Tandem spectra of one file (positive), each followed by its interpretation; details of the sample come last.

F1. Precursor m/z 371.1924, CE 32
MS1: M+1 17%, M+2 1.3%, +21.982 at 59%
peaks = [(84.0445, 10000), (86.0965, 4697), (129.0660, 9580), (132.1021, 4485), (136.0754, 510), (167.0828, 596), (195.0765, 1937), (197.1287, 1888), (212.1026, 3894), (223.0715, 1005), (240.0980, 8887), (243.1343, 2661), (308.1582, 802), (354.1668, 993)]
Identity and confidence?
C16H27N4O6+; most likely C16H26N4O6 as [M+H]+. No structure assigned. Observed at 6.6 min.
Candidates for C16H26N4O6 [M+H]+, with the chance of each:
- CC(C)CC(NC(=O)C(CCC(N)=O)NC(=O)C1CCC(=O)N1)C(=O)O (in silico) (0.09)
- CCC(C)C(NC(=O)C(CCC(N)=O)NC(=O)C1CCC(=O)N1)C(=O)O (in silico) (0.03)
- other (0.88)
Fragment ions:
- 354.1668: C16H24N3O6+
- 243.1343: C11H19N2O4+
- 240.0980: C10H14N3O4+
- 223.0715: C10H11N2O4+
- 212.1026: C9H14N3O3+
- 197.1287: C10H17N2O2+
- 195.0765: C9H11N2O3+
- 136.0754: C8H10NO+
- 132.1021: C6H14NO2+
- 129.0660: C5H9N2O2+
- 86.0965: C5H12N+
- 84.0445: C4H6NO+

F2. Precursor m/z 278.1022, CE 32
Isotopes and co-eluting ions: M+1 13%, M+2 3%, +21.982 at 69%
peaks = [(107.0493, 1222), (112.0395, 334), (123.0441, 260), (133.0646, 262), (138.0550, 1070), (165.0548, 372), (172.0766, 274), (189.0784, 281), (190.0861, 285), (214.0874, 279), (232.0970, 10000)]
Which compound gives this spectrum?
C14H16NO5+; most likely C14H15NO5 as [M+H]+. No structure assigned. Observed at 6.8 min.
Fragment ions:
- 232.0970: C13H14NO3+
- 138.0550: C7H8NO2+
- 107.0493: C7H7O+

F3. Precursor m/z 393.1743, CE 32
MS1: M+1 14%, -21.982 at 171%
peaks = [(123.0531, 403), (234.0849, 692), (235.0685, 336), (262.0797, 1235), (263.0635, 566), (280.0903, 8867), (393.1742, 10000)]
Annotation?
C16H26N4NaO6+; most likely C16H26N4O6 as [M+Na]+. No structure assigned. Observed at 6.6 min.
Candidates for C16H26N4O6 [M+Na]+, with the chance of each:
- CCC(C)C(NC(=O)C(CCC(N)=O)NC(=O)C1CCC(=O)N1)C(=O)O (in silico) (0.07)
- CC(C)CC(NC(=O)C(CCC(N)=O)NC(=O)C1CCC(=O)N1)C(=O)O (in silico) (0.03)
- other (0.90)
Fragment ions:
- 393.1742: C16H26N4NaO6+ (precursor)
- 280.0903: C10H15N3NaO5+
- 263.0635: C10H12N2NaO5+
- 262.0797: C10H13N3NaO4+
- 234.0849: C9H13N3NaO3+
- 123.0531: C4H8N2NaO+

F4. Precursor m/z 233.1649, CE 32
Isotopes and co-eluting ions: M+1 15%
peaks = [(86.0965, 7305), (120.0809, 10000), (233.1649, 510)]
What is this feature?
Ion formula C14H21N2O+; adduct and structure open. May be an in-source fragment. Observed at 6.8 min.
Fragment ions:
- 233.1649: C14H21N2O+ (precursor)
- 120.0809: C8H10N+
- 86.0965: C5H12N+

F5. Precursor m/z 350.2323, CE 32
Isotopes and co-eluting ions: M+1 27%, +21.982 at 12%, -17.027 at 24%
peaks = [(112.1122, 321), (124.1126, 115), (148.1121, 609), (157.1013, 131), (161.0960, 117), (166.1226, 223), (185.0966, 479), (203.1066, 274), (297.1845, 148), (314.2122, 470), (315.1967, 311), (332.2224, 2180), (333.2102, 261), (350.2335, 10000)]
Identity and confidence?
Ion formula C20H32NO4+; adduct and structure open. Observed at 6.5 min.
Fragment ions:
- 350.2335: C20H32NO4+ (precursor)
- 332.2224: C20H30NO3+
- 315.1967: C20H27O3+
- 314.2122: C20H28NO2+
- 297.1845: C20H25O2+
- 203.1066: C13H15O2+
- 185.0966: C13H13O+
- 166.1226: C10H16NO+
- 161.0960: C11H13O+
- 157.1013: C12H13+
- 148.1121: C10H14N+
- 124.1126: C8H14N+
- 112.1122: C7H14N+

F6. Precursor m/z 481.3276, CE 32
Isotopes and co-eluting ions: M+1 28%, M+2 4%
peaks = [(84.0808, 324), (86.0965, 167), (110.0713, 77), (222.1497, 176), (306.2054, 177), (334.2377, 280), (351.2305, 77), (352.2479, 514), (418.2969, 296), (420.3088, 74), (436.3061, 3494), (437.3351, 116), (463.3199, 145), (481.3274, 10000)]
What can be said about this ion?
Tentative composition C26H45N2O6+. Observed at 6.7 min.
Fragment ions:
- 481.3274: C26H45N2O6+ (precursor)
- 436.3061: C25H42NO5+
- 418.2969: C25H40NO4+
- 352.2479: C20H34NO4+
- 334.2377: C20H32NO3+
- 222.1497: C13H20NO2+
- 86.0965: C5H12N+
- 84.0808: C5H10N+

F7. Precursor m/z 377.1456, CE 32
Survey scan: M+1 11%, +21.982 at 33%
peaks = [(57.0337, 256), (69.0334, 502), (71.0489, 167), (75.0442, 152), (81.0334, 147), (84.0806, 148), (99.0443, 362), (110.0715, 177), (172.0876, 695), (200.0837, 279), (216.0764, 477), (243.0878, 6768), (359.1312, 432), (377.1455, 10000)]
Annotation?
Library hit: Riboflavin; C17H20N4O6; [M+H]+; c1(C)cc2nc3c(=O)[nH]c(=O)nc-3n(CC(O)C(O)C(O)CO)c2cc1C. (Organoheterocyclic compounds / Pteridines and derivatives). Observed at 6.9 min.
Fragment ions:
- 377.1455: C17H21N4O6+ (precursor)
- 243.0878: C12H11N4O2+
- 216.0764: C11H10N3O2+
- 172.0876: C10H10N3+
- 99.0443: C5H7O2+
- 81.0334: C5H5O+
- 75.0442: C3H7O2+
- 71.0489: C4H7O+
- 69.0334: C4H5O+
- 57.0337: C3H5O+

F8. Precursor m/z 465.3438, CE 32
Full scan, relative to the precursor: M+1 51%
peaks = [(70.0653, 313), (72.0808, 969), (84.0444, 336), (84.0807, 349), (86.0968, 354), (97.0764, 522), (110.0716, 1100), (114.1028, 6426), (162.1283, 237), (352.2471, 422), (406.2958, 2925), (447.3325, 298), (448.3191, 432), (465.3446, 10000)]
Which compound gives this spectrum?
Ion formula C25H45N4O4+; adduct and structure open. Observed at 6.5 min.
Fragment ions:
- 465.3446: C25H45N4O4+ (precursor)
- 448.3191: C25H42N3O4+
- 447.3325: C25H43N4O3+
- 406.2958: C24H40NO4+
- 114.1028: C5H12N3+
- 110.0716: C5H8N3+
- 97.0764: C5H9N2+
- 86.0968: C5H12N+
- 84.0807: C5H10N+
- 84.0444: C4H6NO+
- 72.0808: C4H10N+
- 70.0653: C4H8N+

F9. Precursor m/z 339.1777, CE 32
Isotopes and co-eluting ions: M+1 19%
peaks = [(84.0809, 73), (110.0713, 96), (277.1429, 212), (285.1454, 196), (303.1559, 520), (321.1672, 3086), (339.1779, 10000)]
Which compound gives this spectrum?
Ion formula C16H28NaO6+; adduct and structure open. Observed at 6.8 min.
Candidates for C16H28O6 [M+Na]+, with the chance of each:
- CC(O)CCCC(O)C=CC1C(O)CC(O)C1CCC(=O)O (0.20)
- 2,3,4,5-tetranor-thromboxane B1, CCCCCC(O)C=CC1OC(O)CC(O)C1CCC(=O)O (0.09)
- other (0.71)
Fragment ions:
- 339.1779: C16H28NaO6+ (precursor)
- 321.1672: C16H26NaO5+

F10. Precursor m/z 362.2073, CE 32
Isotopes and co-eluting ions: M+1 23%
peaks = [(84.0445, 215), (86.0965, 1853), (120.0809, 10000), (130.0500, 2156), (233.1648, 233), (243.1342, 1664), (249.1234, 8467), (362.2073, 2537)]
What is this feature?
Tentative composition C19H28N3O4+. Observed at 6.8 min.
Fragment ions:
- 362.2073: C19H28N3O4+ (precursor)
- 249.1234: C13H17N2O3+
- 243.1342: C11H19N2O4+
- 130.0500: C5H8NO3+
- 120.0809: C8H10N+
- 86.0965: C5H12N+

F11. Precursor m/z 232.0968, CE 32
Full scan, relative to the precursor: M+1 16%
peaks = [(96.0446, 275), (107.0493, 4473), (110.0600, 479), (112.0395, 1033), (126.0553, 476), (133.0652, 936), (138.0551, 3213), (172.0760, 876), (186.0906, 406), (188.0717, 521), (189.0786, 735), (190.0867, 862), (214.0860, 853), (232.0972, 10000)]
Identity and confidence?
Tentative composition C13H14NO3+. Observed at 6.8 min.
Fragment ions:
- 232.0972: C13H14NO3+ (precursor)
- 214.0860: C13H12NO2+
- 190.0867: C11H12NO2+
- 189.0786: C11H11NO2+•
- 188.0717: C11H10NO2+
- 186.0906: C12H12NO+
- 172.0760: C11H10NO+
- 138.0551: C7H8NO2+
- 133.0652: C9H9O+
- 126.0553: C6H8NO2+
- 112.0395: C5H6NO2+
- 110.0600: C6H8NO+
- 107.0493: C7H7O+
- 96.0446: C5H6NO+

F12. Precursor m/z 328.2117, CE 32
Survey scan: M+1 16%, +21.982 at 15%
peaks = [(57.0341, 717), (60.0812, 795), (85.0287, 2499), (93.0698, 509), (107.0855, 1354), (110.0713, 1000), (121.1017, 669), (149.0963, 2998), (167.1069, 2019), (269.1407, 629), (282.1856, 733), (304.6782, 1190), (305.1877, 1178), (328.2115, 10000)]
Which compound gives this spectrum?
Lipid: CAR 10:2;O (C17H29NO5, [M+H]+). Only the carbons, unsaturation and extra oxygens of the chain are known. Observed at 6.9 min.
Fragment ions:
- 328.2115: C17H30NO5+ (precursor)
- 167.1069: C10H15O2+
- 149.0963: C10H13O+
- 121.1017: C9H13+
- 107.0855: C8H11+
- 93.0698: C7H9+
- 85.0287: C4H5O2+
- 60.0812: C3H10N+
- 57.0341: C3H5O+

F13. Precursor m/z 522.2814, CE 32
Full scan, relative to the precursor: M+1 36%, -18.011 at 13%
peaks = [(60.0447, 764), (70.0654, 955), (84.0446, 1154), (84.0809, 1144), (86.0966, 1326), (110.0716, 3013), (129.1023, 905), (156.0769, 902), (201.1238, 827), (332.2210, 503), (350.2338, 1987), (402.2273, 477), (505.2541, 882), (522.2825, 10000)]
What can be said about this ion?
Level 4: C26H39N3O8 | [M+H]+. Observed at 6.8 min.
Fragment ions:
- 522.2825: C26H40N3O8+ (precursor)
- 505.2541: C26H37N2O8+
- 402.2273: C23H32NO5+
- 350.2338: C20H32NO4+
- 201.1238: C9H17N2O3+
- 156.0769: C6H10N3O2+
- 129.1023: C6H13N2O+
- 110.0716: C5H8N3+
- 86.0966: C5H12N+
- 84.0809: C5H10N+
- 84.0446: C4H6NO+
- 70.0654: C4H8N+
- 60.0447: C2H6NO+

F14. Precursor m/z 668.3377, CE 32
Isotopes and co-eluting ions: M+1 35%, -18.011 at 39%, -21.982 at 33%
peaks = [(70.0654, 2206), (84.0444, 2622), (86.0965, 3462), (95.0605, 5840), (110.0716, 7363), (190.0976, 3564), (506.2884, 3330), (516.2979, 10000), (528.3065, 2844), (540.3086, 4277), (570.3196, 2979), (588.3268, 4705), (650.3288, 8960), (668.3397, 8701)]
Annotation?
Formula only (level 4): C34H43F2N7O5, [M+H]+. Observed at 6.9 min.
Fragment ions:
- 668.3397: C34H44F2N7O5+ (precursor)
- 650.3288: C34H42F2N7O4+
- 190.0976: C10H12N3O+
- 95.0605: C5H7N2+
- 86.0965: C5H12N+
- 84.0444: C4H6NO+
- 70.0654: C4H8N+

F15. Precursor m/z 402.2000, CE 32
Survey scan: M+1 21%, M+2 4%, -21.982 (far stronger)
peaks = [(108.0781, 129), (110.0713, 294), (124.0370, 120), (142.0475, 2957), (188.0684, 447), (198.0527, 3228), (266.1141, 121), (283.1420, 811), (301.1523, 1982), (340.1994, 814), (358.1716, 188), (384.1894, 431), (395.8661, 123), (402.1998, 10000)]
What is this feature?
C19H29N3NaO5+; most likely C19H29N3O5 as [M+Na]+. No structure assigned. Class: Polypeptides. Observed at 6.8 min.
Candidates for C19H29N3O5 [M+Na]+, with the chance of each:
- Leu-Phe-Thr, CC(C)CC(N)C(=O)NC(Cc1ccccc1)C(=O)NC(C(=O)O)C(C)O (0.07)
- Ile-Phe-Thr, CCC(C)C(N)C(=O)NC(Cc1ccccc1)C(=O)NC(C(=O)O)C(C)O (0.04)
- other (0.89)
Fragment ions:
- 402.1998: C19H29N3NaO5+ (precursor)
- 384.1894: C19H27N3NaO4+
- 340.1994: C18H27N3NaO2+
- 301.1523: C15H22N2NaO3+
- 283.1420: C15H20N2NaO2+
- 198.0527: C10H9NNaO2+
- 188.0684: C9H11NNaO2+
- 142.0475: C4H9NNaO3+
- 110.0713: C5H8N3+

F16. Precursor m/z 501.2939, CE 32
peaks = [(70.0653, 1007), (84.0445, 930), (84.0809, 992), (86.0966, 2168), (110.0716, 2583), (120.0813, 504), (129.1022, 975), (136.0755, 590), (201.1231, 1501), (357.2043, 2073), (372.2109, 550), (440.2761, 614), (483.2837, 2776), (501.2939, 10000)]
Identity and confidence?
Ion formula C26H42N2NaO6+; adduct and structure open. Another ion of the same compound would help confirm this. Observed at 6.5 min.
Fragment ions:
- 501.2939: C26H42N2NaO6+ (precursor)
- 483.2837: C26H40N2NaO5+
- 440.2761: C25H39NNaO4+
- 357.2043: C20H30NaO4+
- 201.1231: C9H17N2O3+
- 136.0755: C8H10NO+
- 129.1022: C6H13N2O+
- 120.0813: C8H10N+
- 86.0966: C5H12N+
- 84.0809: C5H10N+
- 84.0445: C4H6NO+
- 70.0653: C4H8N+

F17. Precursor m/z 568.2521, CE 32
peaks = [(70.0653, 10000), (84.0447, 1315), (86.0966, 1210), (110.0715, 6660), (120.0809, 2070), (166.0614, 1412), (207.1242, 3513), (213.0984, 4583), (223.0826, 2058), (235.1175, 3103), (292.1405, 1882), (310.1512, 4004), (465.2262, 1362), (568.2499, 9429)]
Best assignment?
C27H34N7O7+; most likely C27H33N7O7 as [M+H]+. No structure assigned. Class: Polypeptides. Observed at 6.6 min.
Candidates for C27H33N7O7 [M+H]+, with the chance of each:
- O=C(O)CNC(=O)C(Cc1cnc[nH]1)NC(=O)C1CCCN1C(=O)C(Cc1ccccc1)NC(=O)C1CCC(=O)N1 (in silico) (0.22)
- other (0.78)
Fragment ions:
- 568.2499: C27H34N7O7+ (precursor)
- 310.1512: C13H20N5O4+
- 292.1405: C13H18N5O3+
- 235.1175: C10H19O6+
- 223.0826: C9H11N4O3+
- 213.0984: C8H13N4O3+
- 207.1242: C10H15N4O+
- 166.0614: C7H8N3O2+
- 120.0809: C8H10N+
- 110.0715: C5H8N3+
- 86.0966: C5H12N+
- 84.0447: C4H6NO+
- 70.0653: C4H8N+

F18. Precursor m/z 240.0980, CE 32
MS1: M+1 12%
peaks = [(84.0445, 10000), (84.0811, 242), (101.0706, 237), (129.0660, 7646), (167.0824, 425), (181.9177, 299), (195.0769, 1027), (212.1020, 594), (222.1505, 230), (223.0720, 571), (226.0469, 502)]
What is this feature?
Ion formula C10H14N3O4+; adduct and structure open. Class: Carboxylic acids and derivatives. Observed at 6.6 min.
Fragment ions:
- 223.0720: C10H11N2O4+
- 195.0769: C9H11N2O3+
- 167.0824: C8H11N2O2+
- 129.0660: C5H9N2O2+
- 84.0445: C4H6NO+

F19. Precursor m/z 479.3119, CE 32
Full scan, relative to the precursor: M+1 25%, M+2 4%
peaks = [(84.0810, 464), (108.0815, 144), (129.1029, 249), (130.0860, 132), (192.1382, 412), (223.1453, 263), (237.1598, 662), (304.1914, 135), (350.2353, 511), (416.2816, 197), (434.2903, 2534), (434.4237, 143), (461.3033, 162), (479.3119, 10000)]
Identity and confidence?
Ion formula C26H43N2O6+; adduct and structure open. Class: Carboxylic acids and derivatives. Observed at 6.5 min.
Fragment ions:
- 479.3119: C26H43N2O6+ (precursor)
- 434.2903: C25H40NO5+
- 350.2353: C23H30N2O+•
- 304.1914: C18H26NO3+
- 237.1598: C13H21N2O2+
- 223.1453: C12H19N2O2+
- 192.1382: C12H18NO+
- 130.0860: C6H12NO2+
- 129.1029: C6H13N2O+
- 108.0815: C7H10N+
- 84.0810: C5H10N+

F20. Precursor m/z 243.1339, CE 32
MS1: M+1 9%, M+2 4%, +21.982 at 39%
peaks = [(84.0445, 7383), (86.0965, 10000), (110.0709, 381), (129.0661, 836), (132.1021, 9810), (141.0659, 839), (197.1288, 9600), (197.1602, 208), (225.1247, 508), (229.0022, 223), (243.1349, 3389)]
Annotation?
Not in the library, but it fragments like Pyroglutamylvaline (CC(C)C(NC(=O)C1CCC(=O)N1)C(=O)O) offset by +14.0157 = +CH2. Formula C11H18N2O4, [M+H]+. Probably one more CH2 (methylated form or homolog); the site is not known. The scaffold is a hypothesis. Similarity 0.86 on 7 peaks. Observed at 6.6 min.
Fragment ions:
- 243.1349: C11H19N2O4+ (precursor)
- 197.1288: C10H17N2O2+
- 132.1021: C6H14NO2+
- 129.0661: C5H9N2O2+
- 86.0965: C5H12N+
- 84.0445: C4H6NO+

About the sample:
Source: Homo sapiens
MS platform: Thermo Q Exactive HF-X Orbitrap
This injection: clinical group: low semen quality; birth outcome: Not-live birth; material: seminal plasma; seminal quality: LSQ; chromatography: Reversed phase; Acquity UPLC HSS T3 C18 (100 x 2.1mm, 1.8um)
Dataset: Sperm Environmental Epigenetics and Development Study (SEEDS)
